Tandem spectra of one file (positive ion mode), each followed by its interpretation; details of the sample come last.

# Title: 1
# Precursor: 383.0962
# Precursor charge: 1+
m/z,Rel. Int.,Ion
383.0970,100.0,precursor
242.0186,57.1,C10H13BrNO+
198.9750,53.6,C8H8BrO+
244.0152,38.8,
200.9756,29.6,
355.1015,24.9,C16H24BrN2O2+
243.0067,23.3,
310.0809,21.9,C15H21BrNO+
163.1034,18.3,
227.9808,14.7,
184.1197,13.1,
127.0502,11.3,C5H7N2O2+
241.1259,11.2,
226.1484,11.0,
199.9790,10.8,
367.1486,10.8,
214.9897,10.4,
357.1011,10.4,
128.1100,10.2,
381.1842,9.9,
300.1253,9.7,
270.1054,9.2,
154.0628,8.9,
228.9886,8.9,
189.9954,8.7,
167.1017,8.6,
221.0407,8.4,
190.1381,8.3,
203.1446,8.3,C14H19O+
296.0637,8.3,C14H19BrNO+
100.0623,8.1,
121.0619,8.1,C3H9N2O3+
171.1185,8.1,C13H15+
219.1249,8.1,
233.1411,8.1,
298.0629,8.1,
-> Likely formula C17H23BrN2O3 ([M+H]+, ion C17H24BrN2O3+). Likely class: Carboxylic acids and derivatives. Observed at 3.0 min.

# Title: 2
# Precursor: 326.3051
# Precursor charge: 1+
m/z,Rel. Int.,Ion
294.2797,100.0,C19H36NO+
295.2831,33.3,
286.3170,11.1,
114.0943,9.9,
285.2840,9.9,
296.2845,9.5,
263.0252,6.3,
165.1650,6.1,C12H21+
163.1480,6.0,C12H19+
229.0760,5.9,
196.1734,5.6,
119.0887,5.5,
147.1164,5.5,C11H15+
109.1032,5.3,
175.1487,5.1,C13H19+
156.1370,4.9,C9H18NO+
311.2286,4.6,
125.1025,4.5,
181.1574,4.5,C12H21O+
297.2911,4.5,
97.1140,4.4,
105.0728,4.4,
123.1136,4.4,
95.0850,4.3,C7H11+
184.1745,4.3,
183.1371,4.2,C11H19O2+
189.1588,4.1,
237.2262,4.0,
-> Composition C20H40NO2+; not identified further. Observed at 6.9 min.

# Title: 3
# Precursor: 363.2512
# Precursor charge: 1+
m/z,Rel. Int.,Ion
234.1596,100.0,
275.1622,70.5,C15H24NaO3+
363.2508,38.7,precursor
235.1637,15.7,
135.0791,14.6,
276.1657,13.5,
345.2378,11.1,C20H34NaO3+
233.1497,11.0,C13H22NaO2+
179.1039,7.0,C9H16NaO2+
261.1432,6.5,C14H22NaO3+
251.1600,5.4,C13H24NaO3+
247.1707,4.6,
-> Likely formula C20H36O4 ([M+Na]+, ion C20H36NaO4+). Observed at 7.8 min.

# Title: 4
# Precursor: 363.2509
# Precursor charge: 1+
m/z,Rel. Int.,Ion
234.1589,100.0,
275.1621,92.6,C15H24NaO3+
363.2512,58.2,precursor
276.1656,15.9,
235.1619,13.1,
235.1298,12.6,C12H20NaO3+
345.2386,11.5,C20H34NaO3+
346.2425,9.7,
135.0788,8.2,
361.2351,7.2,
223.1320,6.3,
251.1640,5.6,
236.1656,5.1,
175.1098,5.0,
247.1695,4.8,C14H24NaO2+
266.1460,4.6,
121.0258,4.6,C5H6NaO2+
233.1508,4.5,C13H22NaO2+
236.1287,4.3,
274.1513,4.3,
261.1471,4.2,C14H22NaO3+
249.1462,4.1,C13H22NaO3+
-> Likely formula C20H36O4 ([M+Na]+, ion C20H36NaO4+). Observed at 7.8 min.

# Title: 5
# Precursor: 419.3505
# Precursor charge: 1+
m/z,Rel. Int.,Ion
383.3311,100.0,C27H43O+
365.3209,88.1,C27H41+
131.0864,25.8,C10H11+
401.3408,23.8,C27H45O2+
384.3336,21.2,
175.1497,17.5,C13H19+
366.3242,17.3,
143.0887,17.1,
185.1336,16.7,C14H17+
147.1157,16.5,C11H15+
149.1303,16.4,
339.2986,16.4,
157.1025,15.4,C12H13+
159.1175,15.1,C12H15+
171.1173,14.9,C13H15+
225.1679,14.9,
109.0991,13.8,
355.3377,13.8,C26H43+
243.2042,13.6,
145.1019,11.9,C11H13+
188.1510,11.2,
180.8763,11.0,
140.9930,10.6,
207.2071,10.4,
402.3441,10.4,
276.1312,10.0,
155.0973,9.9,
95.0889,9.7,
119.0905,9.7,
239.1153,9.7,
312.2724,9.7,
348.9158,9.7,
172.1172,9.5,
204.1465,9.5,
117.0688,9.3,C9H9+
251.1833,9.3,
-> Composition C27H47O3+; not identified further. Observed at 9.8 min.

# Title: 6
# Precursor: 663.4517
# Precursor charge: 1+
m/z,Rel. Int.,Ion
663.4543,100.0,precursor
495.2691,79.3,C30H40O4P+
496.2708,51.1,
439.2066,48.0,C26H32O4P+
440.2083,29.2,
607.3920,29.2,C38H56O4P+
551.3304,26.7,C34H48O4P+
226.9570,14.5,
362.9281,14.2,
383.1465,13.6,
661.4662,12.8,
552.3374,12.6,
396.2219,10.7,
237.1115,10.5,
430.9205,10.0,
307.1136,9.9,C23H15O+
438.2321,9.6,
608.3909,9.5,
660.4634,8.9,
363.1809,8.2,
327.0809,8.1,
661.4502,8.1,
384.1553,8.0,
251.0716,7.6,
320.8688,7.4,
622.4650,7.4,
420.2377,7.1,
497.2691,7.1,
321.2432,6.9,
649.5270,6.9,
160.1154,6.8,
661.0974,6.8,
308.2921,6.7,
419.2403,6.7,
335.2366,6.5,
390.3264,6.5,
-> Composition C42H64O4P+; not identified further. Observed at 11.6 min.
Structure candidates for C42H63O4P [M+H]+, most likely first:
Tris(2,4-di-tert-butylphenyl)phosphate, CC(C)(C)c1ccc(OP(=O)(Oc2ccc(C(C)(C)C)cc2C(C)(C)C)Oc2ccc(C(C)(C)C)cc2C(C)(C)C)c(C(C)(C)C)c1: 0.31
other: 0.69

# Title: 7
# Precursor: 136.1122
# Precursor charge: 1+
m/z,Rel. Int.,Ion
136.1119,100.0,precursor
121.0891,28.4,
120.0807,10.9,C8H10N+
134.1210,6.0,
107.0722,5.6,
133.9620,5.6,
130.0655,5.2,
134.0703,5.0,
94.0472,4.8,
108.0742,4.3,
106.0625,3.9,
134.0957,3.8,
-> Composition C9H14N+; not identified further. Observed at 12.4 min.

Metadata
Species: Cyanobacteria
Instrument: maXis
Preparation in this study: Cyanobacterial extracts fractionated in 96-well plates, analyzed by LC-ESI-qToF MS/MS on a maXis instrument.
Method: LC-ESI-qToF MS/MS, maXis
Title: Cyanobacteria
Accession: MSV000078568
